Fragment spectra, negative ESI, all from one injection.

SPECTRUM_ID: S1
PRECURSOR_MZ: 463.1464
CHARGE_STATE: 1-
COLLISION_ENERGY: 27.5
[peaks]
167.035: 100 = C8H7O4- / 463.146: 68 = precursor / 209.046: 50 = C10H9O5- / 123.045: 29 = C7H7O2- / 269.067: 16 = C12H13O7-
59.014: 12 = C2H3O2- / 166.027: 10 / 108.022: 9 / 152.012: 8 / 71.014: 8 = C3H3O2-
91.019: 7 / 181.051: 7 = C9H9O4- / 239.056: 7 = C11H11O6- / 151.004: 6 / 101.024: 6 = C4H5O3-
194.022: 6 / 151.061: 5 = C5H11O5- / 89.025: 5 = C3H5O3- / 311.078: 4 = C14H15O8- / 85.030: 4
107.014: 4 / 168.038: 3 / 73.030: 3 / 329.088: 2 / 113.025: 2
122.038: 2 / 119.035: 2
$$$$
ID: Composition C19H27O13-; not identified further. Likely class: Tannins. Confidence 1.00.

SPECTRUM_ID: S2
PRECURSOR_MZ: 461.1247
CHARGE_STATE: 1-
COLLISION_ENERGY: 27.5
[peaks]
271.061: 100 = C15H11O5- / 461.124: 69 = precursor / 243.066: 38 = C14H11O4- / 155.050: 23 = C11H7O- / 359.093: 19 = C22H15O5-
331.098: 12 = C21H15O4- / 139.004: 11 / 255.030: 11 / 124.017: 10 = C6H4O3-• / 285.041: 10 = C15H9O6-
227.035: 9 = C13H7O4- / 166.999: 9 / 152.011: 8 / 101.024: 8 = C4H5O3- / 253.051: 7 = C15H9O4-
272.065: 7 / 225.056: 6 = C14H9O3- / 136.988: 5 / 173.061: 5 = C11H9O2- / 111.009: 5 = C5H3O3-
115.040: 4 = C5H7O3- / 123.009: 4 / 401.103: 4 / 65.003: 4 / 95.014: 3
136.017: 3 / 187.041: 3 / 227.070: 3 / 87.045: 3 / 157.066: 3
244.070: 2 / 289.087: 2 / 360.096: 2 / 429.097: 2 / 131.051: 2
229.050: 2
$$$$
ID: Ion C26H21O8-, likely [M-H]- of C26H22O8; structure open. Confidence 0.99.

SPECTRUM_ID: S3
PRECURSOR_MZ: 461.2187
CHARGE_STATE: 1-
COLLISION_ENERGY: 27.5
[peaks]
115.040: 100 = C5H7O3- / 87.045: 42 = C4H7O2- / 461.218: 14 = precursor / 289.145: 13 = C17H21O4- / 285.041: 12
345.171: 11 = C20H25O5- / 85.030: 8 = C4H5O2- / 291.197: 5 = C18H27O3- / 255.176: 5 = C18H23O- / 101.061: 4
273.187: 3 / 113.061: 3 / 57.035: 3 / 115.076: 3
$$$$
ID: Ion C25H33O8-, likely [M-H]- of C25H34O8; structure open. Confidence 0.97.

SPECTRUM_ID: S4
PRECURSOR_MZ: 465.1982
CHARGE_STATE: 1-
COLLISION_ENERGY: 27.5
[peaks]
59.014: 100 = C2H3O2- / 71.014: 82 = C3H3O2- / 101.025: 59 = C4H5O3- / 423.188: 42 = C18H31O11- loss of C2H2O / 85.030: 37 = C4H5O2-
123.045: 36 = C7H7O2- / 113.025: 34 = C5H5O3- / 161.046: 32 = C6H9O5- / 153.056: 29 = C8H9O3- / 73.030: 29 = C3H5O2-
311.078: 27 / 89.024: 20 = C3H5O3- / 221.067: 16 = C8H13O7- / 83.014: 13 = C4H3O2- / 465.194: 13 = precursor
261.134: 11 = C12H21O6- / 167.035: 10 = C8H7O4- / 179.057: 10 = C6H11O6- / 99.009: 9 = C4H3O3- / 131.035: 7 = C5H7O4-
55.019: 7 = C3H3O- / 87.009: 7 = C3H3O3- / 95.014: 6 = C5H3O2- / 125.025: 6 = C6H5O3- / 119.035: 6 = C4H7O4-
159.030: 5 = C6H7O5- / 57.035: 5 = C3H5O- / 143.035: 4 = C6H7O4- / 209.119: 4 / 97.030: 3
263.078: 3 / 303.145: 3 / 72.993: 3 / 103.040: 3 / 333.193: 3
61.988: 2
$$$$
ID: Composition C20H33O12-; not identified further. Confidence 1.00.

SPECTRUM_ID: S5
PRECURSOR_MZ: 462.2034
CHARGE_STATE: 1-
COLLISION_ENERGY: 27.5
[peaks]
299.155: 100 = C13H23N4O2S- / 462.204: 98 = precursor / 317.165: 76 = C13H25N4O3S- / 114.020: 63 = C4H4NO3- / 131.046: 54 = C4H7N2O3-
167.035: 41 = C8H7O4- / 186.071: 37 = C7H12N3OS- / 129.104: 37 = C6H13N2O- / 432.193: 33 = C17H30N5O6S- loss of CH2O / 70.030: 30 = C3H4NO-
96.009: 27 = C4H2NO2- / 347.176: 25 = C14H27N4O4S- / 209.046: 21 = C10H9O5- / 113.036: 19 = C4H5N2O2- / 59.014: 18 = C2H3O2-
169.044: 16 = C7H9N2OS- / 123.045: 12 = C7H7O2- / 121.041: 11 = C6H5N2O- / 169.098: 10 = C8H13N2O2- / 444.192: 10 = C18H30N5O6S- loss of H2O
95.025: 10 = C4H3N2O- / 101.025: 7 = C4H5O3- / 204.081: 7 = C7H14N3O2S- / 414.182: 7 = C17H28N5O5S- loss of CH4O2 / 269.067: 7 = C12H13O7-
71.014: 6 = C3H3O2- / 61.988: 6 / 99.056: 6 = C4H7N2O- / 300.158: 6 / 251.152: 5 = C12H19N4O2-
89.024: 5 = C3H5O3- / 113.024: 5 = C5H5O3- / 152.036: 5 = C7H6NO3- / 186.125: 5 = C8H16N3O2- / 200.039: 5 = C8H10NO3S-
318.169: 4
$$$$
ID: Ion C18H32N5O7S-, likely [M-H]- of C18H33N5O7S; structure open. Likely class: Polypeptides. Confidence 0.97.

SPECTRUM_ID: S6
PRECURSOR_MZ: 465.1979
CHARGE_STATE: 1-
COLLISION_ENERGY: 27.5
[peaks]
59.014: 100 = C2H3O2- / 71.014: 76 = C3H3O2- / 101.025: 62 = C4H5O3- / 113.025: 36 = C5H5O3- / 89.025: 35 = C3H5O3-
161.046: 34 = C6H9O5- / 423.188: 33 = C18H31O11- loss of C2H2O / 221.067: 33 = C8H13O7- / 85.030: 31 = C4H5O2- / 73.030: 30 = C3H5O2-
179.056: 25 = C6H11O6- / 83.014: 14 = C4H3O2- / 465.196: 13 = precursor / 119.035: 12 = C4H7O4- / 131.035: 9 = C5H7O4-
87.009: 7 = C3H3O3- / 143.035: 7 = C6H7O4- / 99.009: 6 = C4H3O3- / 125.025: 6 = C6H5O3- / 263.077: 6 = C10H15O8-
95.014: 6 = C5H3O2- / 55.019: 5 = C3H3O- / 159.030: 5 = C6H7O5- / 61.988: 5 / 57.035: 4 = C3H5O-
69.101: 4 / 229.145: 4 / 149.045: 3 / 302.033: 3 / 97.030: 2
301.034: 2 / 423.244: 2 / 424.191: 2
$$$$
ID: Composition C20H33O12-; not identified further. Confidence 1.00.

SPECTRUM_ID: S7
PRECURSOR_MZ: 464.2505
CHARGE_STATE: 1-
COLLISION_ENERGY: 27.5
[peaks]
61.988: 100 / 59.014: 8 = C2H3O2- / 69.098: 3 / 88.988: 2 / 71.014: 2
113.025: 2
$$$$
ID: Formula only (level 4): ion C21H38NO10-; adduct uncertain.

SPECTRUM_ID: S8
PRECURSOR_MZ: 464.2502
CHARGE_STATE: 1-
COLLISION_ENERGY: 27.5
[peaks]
61.988: 100 / 59.014: 13 = C2H3O2-
$$$$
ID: Formula only (level 4): ion C21H38NO10-; adduct uncertain.

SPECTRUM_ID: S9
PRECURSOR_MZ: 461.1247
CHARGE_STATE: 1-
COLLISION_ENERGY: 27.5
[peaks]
271.061: 100 = C15H11O5- / 461.125: 66 = precursor / 243.066: 40 = C14H11O4- / 285.040: 33 = C15H9O6- / 155.050: 23 = C11H7O-
359.093: 20 = C22H15O5- / 139.004: 16 / 331.098: 15 = C21H15O4- / 255.030: 12 / 124.017: 11 = C6H4O3-•
166.999: 11 / 152.011: 10 / 227.035: 9 = C13H7O4- / 253.050: 9 = C15H9O4- / 101.025: 8 = C4H5O3-
272.064: 8 / 111.009: 7 = C5H3O3- / 225.056: 7 = C14H9O3- / 136.988: 7 / 173.061: 7 = C11H9O2-
95.014: 5 = C5H3O2- / 65.003: 5 = C4HO- / 123.009: 5 / 187.040: 4 / 401.103: 4
131.050: 3 / 185.061: 3 / 229.051: 3 / 244.069: 3 / 115.055: 3
286.045: 3 / 136.017: 2 / 197.061: 2 / 212.048: 2 / 289.087: 2
108.022: 2
$$$$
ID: Ion C26H21O8-, likely [M-H]- of C26H22O8; structure open. Confidence 0.99.

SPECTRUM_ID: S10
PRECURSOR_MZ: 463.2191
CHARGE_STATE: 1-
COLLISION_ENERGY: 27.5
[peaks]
59.014: 100 = C2H3O2- / 421.207: 13 = C19H33O10- loss of C2H2O / 71.014: 11 = C3H3O2- / 85.030: 8 = C4H5O2- / 113.025: 8 = C5H5O3-
87.009: 6 = C3H3O3- / 101.024: 6 = C4H5O3- / 403.197: 6 = C19H31O9- loss of C2H4O2 / 287.054: 5 / 73.030: 5 = C3H5O2-
89.025: 4 / 99.009: 4 / 289.166: 3 / 83.014: 2 / 125.025: 2
$$$$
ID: Ion C21H35O11-, likely [M-H]- of C21H36O11; structure open. Likely class: Fatty Acyls. Confidence 0.95.

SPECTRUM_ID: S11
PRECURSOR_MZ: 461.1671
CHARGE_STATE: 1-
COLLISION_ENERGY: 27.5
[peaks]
461.167: 100 = precursor / 113.025: 77 = C5H5O3- / 135.045: 45 = C8H7O2- / 85.030: 38 = C4H5O2- / 71.014: 36 = C3H3O2-
59.014: 28 = C2H3O2- / 95.014: 16 = C5H3O2- / 89.024: 13 = C3H5O3- / 61.988: 8 / 101.025: 7 = C4H5O3-
145.062: 6 / 161.046: 6 = C6H9O5- / 315.108: 6 / 57.035: 4 = C3H5O- / 78.959: 4
119.035: 4 = C4H7O4- / 123.045: 3 = C7H7O2- / 73.029: 3 = C3H5O2- / 72.993: 2 / 193.035: 2
153.056: 2 = C8H9O3- / 87.009: 2 = C3H3O3- / 92.928: 2 / 297.099: 2 = C14H17O7- / 128.035: 2
136.049: 2 / 143.035: 2 = C6H7O4- / 203.021: 2 / 285.040: 2
$$$$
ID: [M-H]-, C20H30O12, CC1OC(OC2C(O)C(CO)OC(OCCc3ccc(O)c(O)c3)C2O)C(O)C(O)C1O, Verbasoside [level 2] Isomers are not excluded. Compound class: Organic oxygen compounds / Organooxygen compounds. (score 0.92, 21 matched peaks).

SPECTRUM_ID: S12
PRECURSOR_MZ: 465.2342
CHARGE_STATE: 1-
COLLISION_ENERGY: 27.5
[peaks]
59.014: 100 = C2H3O2- / 89.025: 28 = C3H5O3- / 71.014: 17 = C3H3O2- / 405.214: 16 = C19H33O9- loss of C2H4O2 / 179.056: 15 = C6H11O6-
119.035: 13 = C4H7O4- / 101.025: 10 = C4H5O3- / 113.025: 8 = C5H5O3- / 161.046: 5 = C6H9O5- / 85.030: 4 = C4H5O2-
143.035: 3 = C6H7O4- / 331.176: 3 / 73.030: 3 = C3H5O2-
$$$$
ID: Level 3: related to the [M+HCOO]- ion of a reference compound, CC(O)C=CC1(O)C(C)C(OC2OC(CO)C(O)C(O)C2O)C(O)CC1(C)C, with +CH2 (+14.0157 Da). Formula C20H36O9, [M+HCOO]-. Likely change: one more CH2 (methylated form or homolog). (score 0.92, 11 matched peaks).

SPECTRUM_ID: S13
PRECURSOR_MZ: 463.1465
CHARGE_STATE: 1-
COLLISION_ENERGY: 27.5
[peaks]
197.046: 100 = C9H9O5- / 463.146: 84 = precursor / 121.030: 37 = C7H5O2- / 153.056: 34 = C8H9O3- / 59.014: 25 = C2H3O2-
71.014: 12 = C3H3O2- / 239.056: 11 = C11H11O6- / 137.025: 10 = C7H5O3- / 182.022: 9 / 138.033: 8
123.009: 7 / 89.025: 7 = C3H5O3- / 101.025: 7 = C4H5O3- / 69.038: 5 / 181.014: 5 = C8H5O5-
121.051: 5 = C4H9O4- / 127.004: 5 = C5H3O4- / 183.030: 4 = C8H7O5- / 113.025: 4 = C5H5O3- / 85.030: 4 = C4H5O2-
341.088: 3 / 73.029: 3 = C3H5O2- / 198.049: 3 / 211.061: 3 = C10H11O5- / 139.004: 3
448.123: 3 / 119.035: 2 = C4H7O4- / 209.118: 2 / 204.924: 2 / 224.033: 2
139.040: 2 = C7H7O3- / 166.999: 2 / 196.037: 2 / 111.009: 2 = C5H3O3- / 165.019: 2 = C8H5O4-
299.076: 2
$$$$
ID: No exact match. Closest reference: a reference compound, COc1cc(C(=O)OCC2OC(OC(C)(C)C(=O)O)C(O)C(O)C2O)cc(OC)c1O ([M-H]- 445.1351), shifted by +18.0106 (+H2O). Ion formula C19H27O13-. Reads as water added: a hydrated form, or a less dehydrated ion of the same compound. The scaffold is a hypothesis.

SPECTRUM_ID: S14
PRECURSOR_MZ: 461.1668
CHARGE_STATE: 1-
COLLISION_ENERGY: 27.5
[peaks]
461.167: 100 = precursor / 113.025: 82 = C5H5O3- / 135.045: 51 = C8H7O2- / 85.030: 35 = C4H5O2- / 71.014: 33 = C3H3O2-
59.014: 25 = C2H3O2- / 95.014: 14 = C5H3O2- / 89.025: 12 = C3H5O3- / 315.109: 7 = C14H19O8- / 161.046: 5 = C6H9O5-
101.025: 5 = C4H5O3- / 57.035: 4 = C3H5O- / 153.056: 3 = C8H9O3- / 119.035: 2 = C4H7O4- / 143.035: 2 = C6H7O4-
123.046: 2 = C7H7O2- / 83.014: 2 = C4H3O2- / 70.024: 2 / 297.099: 2 = C14H17O7-
$$$$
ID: Level 2: Verbasoside | C20H30O12 | [M-H]- | CC1OC(OC2C(O)C(CO)OC(OCCc3ccc(O)c(O)c3)C2O)C(O)C(O)C1O No standard was run, so an isomer is possible. Compound class: Organic oxygen compounds > Organooxygen compounds. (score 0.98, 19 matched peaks).

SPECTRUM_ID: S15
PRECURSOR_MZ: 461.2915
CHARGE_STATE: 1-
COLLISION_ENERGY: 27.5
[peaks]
59.014: 100 = C2H3O2- / 401.270: 40 = C25H37O4- loss of C2H4O2 / 115.040: 35 = C5H7O3- / 87.045: 19 = C4H7O2- / 461.290: 14 = precursor
285.042: 5 / 289.145: 5 = C17H21O4- / 99.045: 5 = C5H7O2- / 402.272: 5 / 345.170: 4
81.035: 4 / 101.061: 3 / 97.029: 2 / 291.195: 2 / 419.283: 2
$$$$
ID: Composition C27H41O6-; not identified further. Confidence 0.94.

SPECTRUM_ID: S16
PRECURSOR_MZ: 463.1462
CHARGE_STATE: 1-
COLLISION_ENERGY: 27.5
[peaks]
167.035: 100 = C8H7O4- / 463.146: 60 = precursor / 209.046: 52 = C10H9O5- / 123.045: 29 = C7H7O2- / 269.067: 17 = C12H13O7-
59.014: 11 = C2H3O2- / 166.027: 9 / 71.014: 9 = C3H3O2- / 152.012: 9 / 181.051: 8 = C9H9O4-
108.022: 8 / 91.019: 7 / 151.004: 6 / 239.056: 6 = C11H11O6- / 194.022: 6
89.024: 6 = C3H5O3- / 151.061: 6 = C5H11O5- / 101.025: 4 = C4H5O3- / 109.030: 4 / 113.024: 4
311.078: 4 / 73.029: 3 / 210.050: 3 / 107.014: 2 / 168.038: 2
85.030: 2
$$$$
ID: Composition C19H27O13-; not identified further. Likely class: Tannins. Confidence 1.00.

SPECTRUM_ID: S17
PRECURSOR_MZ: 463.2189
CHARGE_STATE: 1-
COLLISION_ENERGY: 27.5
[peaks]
59.014: 100 = C2H3O2- / 71.014: 8 = C3H3O2- / 421.207: 8 = C19H33O10- loss of C2H2O / 113.024: 8 = C5H5O3- / 85.030: 6 = C4H5O2-
87.009: 6 = C3H3O3- / 403.197: 5 = C19H31O9- loss of C2H4O2 / 101.025: 5 = C4H5O3- / 73.030: 4 / 289.166: 2
161.046: 2 / 125.061: 2 / 123.045: 2
$$$$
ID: Ion C21H35O11-, likely [M-H]- of C21H36O11; structure open. Likely class: Fatty Acyls. Confidence 0.95.

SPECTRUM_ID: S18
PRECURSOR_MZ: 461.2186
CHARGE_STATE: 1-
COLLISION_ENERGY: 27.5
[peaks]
115.040: 100 = C5H7O3- / 461.219: 21 = precursor / 289.145: 21 = C17H21O4- / 115.077: 12 = C6H11O2- / 87.045: 11 = C4H7O2-
101.061: 10 = C5H9O2- / 113.061: 5 = C6H9O2- / 245.155: 3 / 135.082: 2 / 143.072: 2
217.160: 2 / 85.030: 2 / 116.044: 2 / 261.150: 2 / 171.067: 2
$$$$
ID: Ion C25H33O8-, likely [M-H]- of C25H34O8; structure open. Confidence 0.96.

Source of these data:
Source given for the study: Scutellaria barbata
Instrument: Q Exactive
Dataset: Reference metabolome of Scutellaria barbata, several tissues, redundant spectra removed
